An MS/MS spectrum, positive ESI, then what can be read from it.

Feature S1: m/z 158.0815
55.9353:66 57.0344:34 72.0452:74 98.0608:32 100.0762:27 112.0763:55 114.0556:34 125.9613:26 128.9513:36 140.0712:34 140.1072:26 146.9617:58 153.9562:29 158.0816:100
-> Composition C7H12NO3+; not identified further. Confidence 0.98. Retention 0.1 min.
Peaks: 57.0344: C3H5O+ (C4H7NO2 lost) | 72.0452: C3H6NO+ (C4H6O2 lost) | 98.0608: C5H8NO+ (C2H4O2 lost) | 100.0762: C5H10NO+ (C2H2O2 lost) | 112.0763: C6H10NO+ (CH2O2 lost) | 114.0556: C5H8NO2+ (C2H4O lost) | 140.0712: C7H10NO2+ (H2O lost) | 158.0816: precursor

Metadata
Species: Cyrtopodium glutiniferum
Instrument: Q Exactive Plus
Preparation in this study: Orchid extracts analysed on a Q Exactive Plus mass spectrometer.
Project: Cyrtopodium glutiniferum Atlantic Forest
